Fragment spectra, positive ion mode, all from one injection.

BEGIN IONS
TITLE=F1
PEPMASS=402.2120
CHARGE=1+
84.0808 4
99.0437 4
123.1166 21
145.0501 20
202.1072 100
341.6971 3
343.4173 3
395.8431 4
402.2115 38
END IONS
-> Ion C19H32NO8+, likely [M+H]+ of C19H31NO8; structure open. Likely class: Carboxylic acids and derivatives. Retention 2.0 min.
Peak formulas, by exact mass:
- 84.0808 C5H10N+
- 123.1166 C9H15+
- 145.0501 C6H9O4+
- 202.1072 C9H16NO4+
- 402.2115 C19H32NO8+ precursor
Chance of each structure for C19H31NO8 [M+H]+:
- CC1(C)CC(OC(=O)CCC(=O)O)CC(C)(C)N1CCOC(=O)CCC(=O)O (in silico): 0.22
- none of these: 0.78

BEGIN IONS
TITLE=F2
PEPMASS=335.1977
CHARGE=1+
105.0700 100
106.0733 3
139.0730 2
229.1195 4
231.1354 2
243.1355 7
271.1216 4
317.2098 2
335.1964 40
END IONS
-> Ion C19H23N6+, likely [M+H]+ of C19H22N6; structure open. Retention 4.7 min.
Peak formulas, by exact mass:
- 105.0700 C8H9+
- 243.1355 C12H15N6+
- 335.1964 C19H23N6+ precursor
Chance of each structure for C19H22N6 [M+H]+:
- 2-N,4-N-bis(2-phenylethyl)-1,3,5-triazine-2,4,6-triamine, Nc1nc(NCCc2ccccc2)nc(NCCc2ccccc2)n1: 0.05
- Cc1ccccc1CNc1nc(N)nc(NCc2ccccc2C)n1 (in silico): 0.05
- Cc1ccc(CNc2nc(N)nc(NCc3ccc(C)cc3)n2)cc1 (in silico): 0.03
- none of these: 0.87

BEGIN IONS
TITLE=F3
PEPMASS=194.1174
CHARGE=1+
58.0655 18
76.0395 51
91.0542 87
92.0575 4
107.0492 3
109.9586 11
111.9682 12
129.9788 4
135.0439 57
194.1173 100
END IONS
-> Ion formula C11H16NO2+; adduct and structure open. Retention 2.1 min.
Peak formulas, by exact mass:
- 58.0655 C3H8N+
- 76.0395 C2H6NO2+
- 91.0542 C7H7+
- 135.0439 C8H7O2+
- 194.1173 C11H16NO2+ precursor

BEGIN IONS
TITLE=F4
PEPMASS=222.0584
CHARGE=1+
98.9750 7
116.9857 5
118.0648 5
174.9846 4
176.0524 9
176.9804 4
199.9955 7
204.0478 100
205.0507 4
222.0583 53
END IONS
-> Ion formula C11H12NO2S+; adduct and structure open. Retention 3.4 min.
Peak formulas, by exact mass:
- 118.0648 C8H8N+
- 176.0524 C10H10NS+
- 204.0478 C11H10NOS+
- 222.0583 C11H12NO2S+ precursor
Chance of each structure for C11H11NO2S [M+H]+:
- 4-(1,3-benzothiazol-2-yl)butanoic acid, O=C(O)CCCc1nc2ccccc2s1: 0.25
- none of these: 0.75

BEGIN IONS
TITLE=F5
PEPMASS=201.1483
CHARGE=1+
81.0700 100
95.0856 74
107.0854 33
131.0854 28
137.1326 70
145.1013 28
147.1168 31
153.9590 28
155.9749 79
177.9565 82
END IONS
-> Ion C11H21O3+, likely [M+H]+ of C11H20O3; structure open. Retention 4.2 min.
Peak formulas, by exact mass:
- 81.0700 C6H9+
- 95.0856 C7H11+
- 107.0854 C8H11+
- 131.0854 C10H11+
- 137.1326 C10H17+
- 147.1168 C11H15+

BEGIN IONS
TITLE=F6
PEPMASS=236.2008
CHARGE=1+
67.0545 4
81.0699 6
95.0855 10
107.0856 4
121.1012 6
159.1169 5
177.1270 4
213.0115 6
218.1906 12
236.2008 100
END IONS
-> Ion formula C15H26NO+; adduct and structure open. Retention 4.4 min.
Peak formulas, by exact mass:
- 67.0545 C5H7+
- 81.0699 C6H9+
- 95.0855 C7H11+
- 107.0856 C8H11+
- 121.1012 C9H13+
- 159.1169 C12H15+
- 177.1270 C12H17O+
- 218.1906 C15H24N+
- 236.2008 C15H26NO+ precursor

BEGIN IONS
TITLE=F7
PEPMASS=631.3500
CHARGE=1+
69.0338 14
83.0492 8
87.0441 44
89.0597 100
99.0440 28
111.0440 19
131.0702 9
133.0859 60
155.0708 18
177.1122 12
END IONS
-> Ion formula C28H55O15+; adduct and structure open. Retention 3.0 min.
Peak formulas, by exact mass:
- 69.0338 C4H5O+
- 83.0492 C5H7O+
- 87.0441 C4H7O2+
- 89.0597 C4H9O2+
- 99.0440 C5H7O2+
- 111.0440 C6H7O2+
- 131.0702 C6H11O3+
- 133.0859 C6H13O3+
- 155.0708 C8H11O3+
- 177.1122 C8H17O4+

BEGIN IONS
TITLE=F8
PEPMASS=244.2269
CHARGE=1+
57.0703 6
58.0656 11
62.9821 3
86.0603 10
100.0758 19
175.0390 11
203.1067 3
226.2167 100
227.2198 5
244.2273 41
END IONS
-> Ion C14H30NO2+, likely [M+H]+ of C14H29NO2; structure open. Retention 4.4 min.
Peak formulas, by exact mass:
- 57.0703 C4H9+
- 58.0656 C3H8N+
- 86.0603 C4H8NO+
- 100.0758 C5H10NO+
- 226.2167 C14H28NO+
- 244.2273 C14H30NO2+ precursor

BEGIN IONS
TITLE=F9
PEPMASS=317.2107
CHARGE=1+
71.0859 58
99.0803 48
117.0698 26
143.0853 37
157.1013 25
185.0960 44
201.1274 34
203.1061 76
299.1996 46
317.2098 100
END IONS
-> Ion formula C20H29O3+; adduct and structure open. Possibly formed in the source. Retention 4.3 min.
Peak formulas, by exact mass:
- 71.0859 C5H11+
- 99.0803 C6H11O+
- 117.0698 C9H9+
- 143.0853 C11H11+
- 157.1013 C12H13+
- 185.0960 C13H13O+
- 201.1274 C14H17O+
- 203.1061 C13H15O2+
- 299.1996 C20H27O2+
- 317.2098 C20H29O3+ precursor

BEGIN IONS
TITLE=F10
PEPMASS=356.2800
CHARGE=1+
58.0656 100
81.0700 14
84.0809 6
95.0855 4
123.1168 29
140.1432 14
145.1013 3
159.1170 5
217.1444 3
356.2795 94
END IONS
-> Ion C20H38NO4+, likely [M+H]+ of C20H37NO4; structure open. Retention 4.5 min.
Peak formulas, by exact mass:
- 58.0656 C3H8N+
- 81.0700 C6H9+
- 84.0809 C5H10N+
- 123.1168 C9H15+
- 140.1432 C9H18N+
- 159.1170 C12H15+
- 356.2795 C20H38NO4+ precursor
Chance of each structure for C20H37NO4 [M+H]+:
- COC(=O)CCCCCCCCC(=O)OC1CC(C)(C)NC(C)(C)C1 (in silico): 0.11
- CCC(C)(CC(C)(C)C(=O)OC)C(=O)OC1CC(C)(C)NC(C)(C)C1: 0.03
- none of these: 0.86

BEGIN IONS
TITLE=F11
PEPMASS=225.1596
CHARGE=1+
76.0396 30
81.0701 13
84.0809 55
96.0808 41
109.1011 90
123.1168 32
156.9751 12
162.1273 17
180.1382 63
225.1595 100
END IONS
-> Tentative composition C12H21N2O2+. Retention 2.5 min.
Peak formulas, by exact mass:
- 76.0396 C2H6NO2+
- 81.0701 C6H9+
- 84.0809 C5H10N+
- 96.0808 C6H10N+
- 109.1011 C8H13+
- 123.1168 C9H15+
- 162.1273 C11H16N+
- 180.1382 C11H18NO+
- 225.1595 C12H21N2O2+ precursor

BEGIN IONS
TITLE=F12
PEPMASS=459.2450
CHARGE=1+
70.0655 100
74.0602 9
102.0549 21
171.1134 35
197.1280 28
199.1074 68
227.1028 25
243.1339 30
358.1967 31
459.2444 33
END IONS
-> Ion C20H35N4O8+, likely [M+H]+ of C20H34N4O8; structure open. Retention 2.4 min.
Peak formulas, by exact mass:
- 70.0655 C4H8N+
- 74.0602 C3H8NO+
- 102.0549 C4H8NO2+
- 171.1134 C8H15N2O2+
- 197.1280 C10H17N2O2+
- 199.1074 C9H15N2O3+
- 227.1028 C10H15N2O4+
- 243.1339 C11H19N2O4+
- 358.1967 C16H28N3O6+
- 459.2444 C20H35N4O8+ precursor
Chance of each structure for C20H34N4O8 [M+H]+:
- CC(C)CC(NC(=O)C(CCC(=O)O)NC(=O)C1CCCN1C(=O)C(N)C(C)O)C(=O)O (in silico): 0.13
- CCC(C)C(NC(=O)C(CCC(=O)O)NC(=O)C1CCCN1C(=O)C(N)C(C)O)C(=O)O (in silico): 0.04
- none of these: 0.83

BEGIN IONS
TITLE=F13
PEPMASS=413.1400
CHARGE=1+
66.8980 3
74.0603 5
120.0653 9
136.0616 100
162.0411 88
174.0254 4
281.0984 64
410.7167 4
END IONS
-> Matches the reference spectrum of N6-Threonylcarbamoyladenosine. Formula C15H20N6O8, ion [M+H]+, structure C(O)C1OC(n2cnc3c(NC(=O)NC(C(=O)O)C(C)O)ncnc32)C(O)C1O. A positional isomer or stereoisomer could give the same spectrum. Class: Purine nucleosides. Retention 2.0 min.
Peak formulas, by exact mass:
- 74.0603 C3H8NO+
- 120.0653 C4H10NO3+
- 136.0616 C5H6N5+ protonated adenine
- 162.0411 C6H4N5O+

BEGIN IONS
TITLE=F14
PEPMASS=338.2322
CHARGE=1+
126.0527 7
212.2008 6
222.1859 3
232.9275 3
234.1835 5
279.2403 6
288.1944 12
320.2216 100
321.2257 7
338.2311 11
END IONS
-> Ion C19H32NO4+, likely [M+H]+ of C19H31NO4; structure open. Retention 4.2 min.
Peak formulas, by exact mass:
- 212.2008 C13H26NO+
- 320.2216 C19H30NO3+
- 338.2311 C19H32NO4+ precursor
Chance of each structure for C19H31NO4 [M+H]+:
- CCCCCC(O)C=Cc1ocnc1CCCCCCC(=O)OC: 0.48
- COC1CCC2CC3N(C)CCC4(C(C)C(=O)CCC34O)C2C1O: 0.03
- none of these: 0.49

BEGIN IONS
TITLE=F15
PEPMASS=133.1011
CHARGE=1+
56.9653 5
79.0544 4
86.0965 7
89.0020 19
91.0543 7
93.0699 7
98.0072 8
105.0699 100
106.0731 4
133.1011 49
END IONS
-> Ion formula C10H13+; adduct and structure open. Retention 4.2 min.
Peak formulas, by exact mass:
- 79.0544 C6H7+
- 91.0543 C7H7+
- 93.0699 C7H9+
- 105.0699 C8H9+
- 133.1011 C10H13+ precursor

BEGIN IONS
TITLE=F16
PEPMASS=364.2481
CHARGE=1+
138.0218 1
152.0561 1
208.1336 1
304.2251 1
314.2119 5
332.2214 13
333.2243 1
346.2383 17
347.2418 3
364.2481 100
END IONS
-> Ion C21H34NO4+, likely [M+H]+ of C21H33NO4; structure open. Likely class: Prenol lipids. Retention 4.1 min.
Peak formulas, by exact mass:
- 208.1336 C12H18NO2+
- 314.2119 C20H28NO2+
- 332.2214 C20H30NO3+
- 346.2383 C21H32NO3+
- 364.2481 C21H34NO4+ precursor
Chance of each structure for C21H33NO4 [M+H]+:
- CCN1CC2CCC(OC)C34C2CC(C13)C1(O)CC(O)C2CC4C1C2O (in silico): 0.06
- COC1CC2(O)C3CC4C5(C)CCC(O)C4(C4CC1C(O)C42)C3N(C)C5 (in silico): 0.05
- none of these: 0.89

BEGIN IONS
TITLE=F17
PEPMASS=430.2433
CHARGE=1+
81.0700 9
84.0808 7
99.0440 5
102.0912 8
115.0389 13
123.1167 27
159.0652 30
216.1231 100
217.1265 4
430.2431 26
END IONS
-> Ion formula C21H36NO8+; adduct and structure open. Likely class: Carboxylic acids and derivatives. Retention 3.1 min.
Peak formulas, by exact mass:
- 81.0700 C6H9+
- 84.0808 C5H10N+
- 99.0440 C5H7O2+
- 102.0912 C5H12NO+
- 115.0389 C5H7O3+
- 123.1167 C9H15+
- 159.0652 C7H11O4+
- 216.1231 C10H18NO4+
- 430.2431 C21H36NO8+ precursor

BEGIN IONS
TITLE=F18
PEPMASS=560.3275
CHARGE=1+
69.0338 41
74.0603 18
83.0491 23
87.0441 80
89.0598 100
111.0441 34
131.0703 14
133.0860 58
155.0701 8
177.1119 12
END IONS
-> Ion C24H50NO13+, likely [M+NH4]+ of C24H46O13; structure open. Retention 2.9 min.
Peak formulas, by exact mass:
- 69.0338 C4H5O+
- 83.0491 C5H7O+
- 87.0441 C4H7O2+
- 89.0598 C4H9O2+
- 111.0441 C6H7O2+
- 131.0703 C6H11O3+
- 133.0860 C6H13O3+
- 155.0701 C8H11O3+
- 177.1119 C8H17O4+

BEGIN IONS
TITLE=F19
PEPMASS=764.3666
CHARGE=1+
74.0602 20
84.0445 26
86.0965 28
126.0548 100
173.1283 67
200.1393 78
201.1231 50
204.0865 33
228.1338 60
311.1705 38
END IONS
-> Ion C31H54N7O15+, likely [M+H]+ of C31H53N7O15; structure open. Retention 2.1 min.
Peak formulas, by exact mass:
- 74.0602 C3H8NO+
- 84.0445 C4H6NO+
- 86.0965 C5H12N+
- 126.0548 C6H8NO2+
- 173.1283 C8H17N2O2+
- 200.1393 C9H18N3O2+
- 201.1231 C9H17N2O3+
- 204.0865 C8H14NO5+
- 228.1338 C10H18N3O3+

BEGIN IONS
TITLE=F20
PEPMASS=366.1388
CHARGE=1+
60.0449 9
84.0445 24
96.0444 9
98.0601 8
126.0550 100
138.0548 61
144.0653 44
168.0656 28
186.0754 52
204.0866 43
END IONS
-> Ion formula C14H24NO10+; adduct and structure open. Likely class: Organooxygen compounds. Retention 2.1 min.
Peak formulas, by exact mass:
- 60.0449 C2H6NO+
- 84.0445 C4H6NO+
- 96.0444 C5H6NO+
- 98.0601 C5H8NO+
- 126.0550 C6H8NO2+
- 138.0548 C7H8NO2+
- 144.0653 C6H10NO3+
- 168.0656 C8H10NO3+
- 186.0754 C8H12NO4+
- 204.0866 C8H14NO5+

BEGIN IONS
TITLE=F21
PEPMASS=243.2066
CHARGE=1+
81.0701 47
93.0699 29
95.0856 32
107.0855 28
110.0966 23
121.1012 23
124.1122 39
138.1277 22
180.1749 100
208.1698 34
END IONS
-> Ion C13H27N2O2+, likely [M+NH4]+ of C13H23NO2; structure open. Retention 4.5 min.
Peak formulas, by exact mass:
- 81.0701 C6H9+
- 93.0699 C7H9+
- 95.0856 C7H11+
- 107.0855 C8H11+
- 110.0966 C7H12N+
- 121.1012 C9H13+
- 124.1122 C8H14N+
- 138.1277 C9H16N+
- 180.1749 C12H22N+
- 208.1698 C13H22NO+
Chance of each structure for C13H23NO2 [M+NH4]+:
- 12-cyanododecanoic acid, N#CCCCCCCCCCCCC(=O)O: 0.32
- none of these: 0.68

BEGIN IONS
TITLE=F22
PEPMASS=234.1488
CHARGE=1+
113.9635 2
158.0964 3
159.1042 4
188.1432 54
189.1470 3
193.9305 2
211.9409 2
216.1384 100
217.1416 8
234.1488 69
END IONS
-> Ion formula C14H20NO2+; adduct and structure open. Retention 3.1 min.
Peak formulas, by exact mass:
- 188.1432 C13H18N+
- 216.1384 C14H18NO+
- 234.1488 C14H20NO2+ precursor

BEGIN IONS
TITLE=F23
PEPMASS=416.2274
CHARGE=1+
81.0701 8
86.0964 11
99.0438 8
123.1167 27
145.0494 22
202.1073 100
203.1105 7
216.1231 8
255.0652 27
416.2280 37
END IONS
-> Ion C20H34NO8+, likely [M+H]+ of C20H33NO8; structure open. Retention 2.7 min.
Peak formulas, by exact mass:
- 81.0701 C6H9+
- 86.0964 C5H12N+
- 99.0438 C5H7O2+
- 123.1167 C9H15+
- 145.0494 C6H9O4+
- 202.1073 C9H16NO4+
- 216.1231 C10H18NO4+
- 416.2280 C20H34NO8+ precursor
Chance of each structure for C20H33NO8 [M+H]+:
- COC(=O)CCC(=O)OC1CC(C)(C)N(CCOC(=O)CCC(=O)O)C(C)(C)C1 (in silico): 0.21
- none of these: 0.79

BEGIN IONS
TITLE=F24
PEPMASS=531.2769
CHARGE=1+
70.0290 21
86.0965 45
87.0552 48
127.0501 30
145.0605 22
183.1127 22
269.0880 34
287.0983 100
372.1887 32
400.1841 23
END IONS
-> Ion C22H39N6O9+, likely [M+H]+ of C22H38N6O9; structure open. Retention 2.8 min.
Peak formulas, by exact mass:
- 70.0290 C3H4NO+
- 86.0965 C5H12N+
- 87.0552 C3H7N2O+
- 127.0501 C5H7N2O2+
- 145.0605 C5H9N2O3+
- 183.1127 C9H15N2O2+
- 269.0880 C10H13N4O5+
- 287.0983 C10H15N4O6+
- 372.1887 C15H26N5O6+

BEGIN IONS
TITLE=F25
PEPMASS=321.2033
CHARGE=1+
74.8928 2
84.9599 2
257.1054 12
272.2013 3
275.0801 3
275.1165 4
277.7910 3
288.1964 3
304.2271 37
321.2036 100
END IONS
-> No annotation. Retention 4.4 min.

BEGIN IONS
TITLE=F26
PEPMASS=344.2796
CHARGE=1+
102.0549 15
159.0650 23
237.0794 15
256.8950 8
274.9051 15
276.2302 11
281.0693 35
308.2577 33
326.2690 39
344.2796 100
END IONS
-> Ion formula C19H38NO4+; adduct and structure open. Retention 4.0 min.
Peak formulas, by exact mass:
- 102.0549 C4H8NO2+
- 159.0650 C7H11O4+
- 308.2577 C19H34NO2+
- 326.2690 C19H36NO3+
- 344.2796 C19H38NO4+ precursor

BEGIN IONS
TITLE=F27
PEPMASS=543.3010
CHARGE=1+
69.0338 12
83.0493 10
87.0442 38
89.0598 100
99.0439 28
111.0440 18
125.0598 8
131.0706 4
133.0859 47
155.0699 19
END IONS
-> Ion formula C24H47O13+; adduct and structure open. Retention 3.1 min.
Peak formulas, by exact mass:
- 69.0338 C4H5O+
- 83.0493 C5H7O+
- 87.0442 C4H7O2+
- 89.0598 C4H9O2+
- 99.0439 C5H7O2+
- 111.0440 C6H7O2+
- 125.0598 C7H9O2+
- 131.0706 C6H11O3+
- 133.0859 C6H13O3+
- 155.0699 C8H11O3+

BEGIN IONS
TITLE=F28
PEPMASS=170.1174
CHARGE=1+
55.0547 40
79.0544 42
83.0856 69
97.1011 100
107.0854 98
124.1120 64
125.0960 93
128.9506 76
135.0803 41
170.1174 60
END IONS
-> Ion formula C9H16NO2+; adduct and structure open. Retention 2.6 min.
Peak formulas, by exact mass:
- 55.0547 C4H7+
- 79.0544 C6H7+
- 83.0856 C6H11+
- 97.1011 C7H13+
- 107.0854 C8H11+
- 124.1120 C8H14N+
- 125.0960 C8H13O+
- 135.0803 C9H11O+
- 170.1174 C9H16NO2+ precursor

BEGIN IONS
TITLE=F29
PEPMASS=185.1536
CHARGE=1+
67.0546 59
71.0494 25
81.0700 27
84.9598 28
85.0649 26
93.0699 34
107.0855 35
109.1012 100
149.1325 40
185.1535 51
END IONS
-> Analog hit: 3-hydroxy-4-decenoic acid | CCCCCC=CC(O)CC(=O)O | [M+H-H2O]+ | delta +16.0313 | +CH4. 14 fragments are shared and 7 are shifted. That gives C11H21O2+. Treat the relationship as a lead only. Retention 4.4 min.
Peak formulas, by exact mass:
- 67.0546 C5H7+
- 71.0494 C4H7O+
- 81.0700 C6H9+
- 85.0649 C5H9O+
- 93.0699 C7H9+
- 107.0855 C8H11+
- 109.1012 C8H13+
- 149.1325 C11H17+
- 185.1535 C11H21O2+ precursor

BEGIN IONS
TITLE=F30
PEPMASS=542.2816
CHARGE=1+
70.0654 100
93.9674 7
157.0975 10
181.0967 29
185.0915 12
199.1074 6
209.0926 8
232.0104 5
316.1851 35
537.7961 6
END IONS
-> Ion C24H40N5O9+, likely [M+H]+ of C24H39N5O9; structure open. Likely class: Polypeptides. Retention 2.5 min.
Peak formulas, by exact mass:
- 70.0654 C4H8N+
- 157.0975 C7H13N2O2+
- 181.0967 C9H13N2O2+
- 185.0915 C8H13N2O3+
- 199.1074 C9H15N2O3+
- 209.0926 C10H13N2O3+

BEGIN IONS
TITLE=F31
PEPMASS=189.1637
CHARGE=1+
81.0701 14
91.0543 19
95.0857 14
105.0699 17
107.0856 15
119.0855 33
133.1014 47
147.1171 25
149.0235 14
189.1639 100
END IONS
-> Ion formula C14H21+; adduct and structure open. Retention 4.4 min.
Peak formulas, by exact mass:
- 81.0701 C6H9+
- 91.0543 C7H7+
- 95.0857 C7H11+
- 105.0699 C8H9+
- 107.0856 C8H11+
- 119.0855 C9H11+
- 133.1014 C10H13+
- 147.1171 C11H15+
- 189.1639 C14H21+ precursor
Chance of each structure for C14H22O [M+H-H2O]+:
- C=C(C)C1CCC2(C)CCC(O)C=C2C1: 0.07
- CC1(O)CCC2C=CCC3C(C21)C3(C)C (in silico): 0.03
- CC1=CC2(C=CC(C)O2)C(C(C)C)CC1: 0.03
- none of these: 0.87

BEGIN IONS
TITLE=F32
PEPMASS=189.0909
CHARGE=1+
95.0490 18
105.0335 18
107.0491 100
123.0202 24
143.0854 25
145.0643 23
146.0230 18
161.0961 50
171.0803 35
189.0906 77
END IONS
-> Ion formula C12H13O2+; adduct and structure open. Retention 4.0 min.
Peak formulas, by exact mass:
- 95.0490 C6H7O+
- 105.0335 C7H5O+
- 107.0491 C7H7O+
- 143.0854 C11H11+
- 145.0643 C10H9O+
- 161.0961 C11H13O+
- 171.0803 C12H11O+
- 189.0906 C12H13O2+ precursor

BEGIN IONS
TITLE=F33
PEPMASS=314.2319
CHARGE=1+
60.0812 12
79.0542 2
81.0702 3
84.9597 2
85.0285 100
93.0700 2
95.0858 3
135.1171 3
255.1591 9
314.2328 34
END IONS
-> acylcarnitine; CAR 10:1; C17H31NO4; [M+H]+. The chain is known only by its carbons and double bonds. Retention 4.4 min.
Peak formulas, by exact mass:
- 60.0812 C3H10N+
- 85.0285 C4H5O2+
- 255.1591 C14H23O4+
- 314.2328 C17H32NO4+ precursor

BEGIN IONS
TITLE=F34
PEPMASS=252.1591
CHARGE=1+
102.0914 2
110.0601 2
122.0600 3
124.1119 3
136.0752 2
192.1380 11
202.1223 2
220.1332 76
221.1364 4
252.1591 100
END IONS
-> Ion C14H22NO3+, likely [M+H]+ of C14H21NO3; structure open. Retention 3.3 min.
Peak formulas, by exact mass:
- 122.0600 C7H8NO+
- 124.1119 C8H14N+
- 192.1380 C12H18NO+
- 220.1332 C13H18NO2+
- 252.1591 C14H22NO3+ precursor
Chance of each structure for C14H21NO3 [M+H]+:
- COC(=O)CCCCCCCc1ccc(O)cn1 (in silico): 0.10
- none of these: 0.90

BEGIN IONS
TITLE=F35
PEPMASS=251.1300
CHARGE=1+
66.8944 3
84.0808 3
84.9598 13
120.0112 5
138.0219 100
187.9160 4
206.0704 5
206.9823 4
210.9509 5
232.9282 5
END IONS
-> Unknown. Retention 2.4 min.

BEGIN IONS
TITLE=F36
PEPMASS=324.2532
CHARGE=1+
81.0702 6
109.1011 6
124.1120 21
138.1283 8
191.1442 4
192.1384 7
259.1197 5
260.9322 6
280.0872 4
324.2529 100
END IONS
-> Ion formula C19H34NO3+; adduct and structure open. Retention 4.2 min.
Peak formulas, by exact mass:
- 81.0702 C6H9+
- 109.1011 C8H13+
- 124.1120 C8H14N+
- 138.1283 C9H16N+
- 192.1384 C12H18NO+
- 324.2529 C19H34NO3+ precursor
Chance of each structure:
- CC12CC(O)C3C(CCC4CC(O)CCC43C)C1CCC2=O as [M+NH4]+: 0.17
- Oxandrolone, CC12COC(=O)CC1CCC1C2CCC2(C)C1CCC2(C)O as [M+NH4]+: 0.07
- COC(=O)C1N(C(=O)C(C)C)C(C(C)C)CCC12CCCCC2 as [M+H]+: 0.04
- none of these: 0.72

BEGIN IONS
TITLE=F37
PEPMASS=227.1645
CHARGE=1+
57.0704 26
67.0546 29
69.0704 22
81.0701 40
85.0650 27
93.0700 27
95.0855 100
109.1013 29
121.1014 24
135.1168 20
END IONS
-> Ion C13H23O3+, likely [M+H]+ of C13H22O3; structure open. Retention 4.4 min.
Peak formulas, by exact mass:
- 57.0704 C4H9+
- 67.0546 C5H7+
- 69.0704 C5H9+
- 81.0701 C6H9+
- 85.0650 C5H9O+
- 93.0700 C7H9+
- 95.0855 C7H11+
- 109.1013 C8H13+
- 121.1014 C9H13+
- 135.1168 C10H15+

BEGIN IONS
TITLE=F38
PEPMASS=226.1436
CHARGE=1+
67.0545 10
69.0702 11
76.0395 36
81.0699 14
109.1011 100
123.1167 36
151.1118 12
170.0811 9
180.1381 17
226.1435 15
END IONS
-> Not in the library, but it fragments like *N=CC(=O)O with * = one 8:1 acyl chain offset by +28.0313 = +C2H4. 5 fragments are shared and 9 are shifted. So [M+H]+ of C12H19NO3. Treat the relationship as a lead only. Retention 2.6 min.
Peak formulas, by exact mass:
- 67.0545 C5H7+
- 76.0395 C2H6NO2+
- 81.0699 C6H9+
- 109.1011 C8H13+
- 123.1167 C9H15+
- 151.1118 C10H15O+
- 180.1381 C11H18NO+
- 226.1435 C12H20NO3+ precursor

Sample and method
Sample origin: Mus musculus
MS platform: Q Exactive
Preparation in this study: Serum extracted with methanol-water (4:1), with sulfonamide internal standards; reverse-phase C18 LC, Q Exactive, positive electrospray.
Treatment: sleep deprivation
Method: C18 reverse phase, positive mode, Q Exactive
Extract: methanol-water (4:1)
Material: serum
Strain: C57BL/6N
Dataset: ONR Primary - plasma
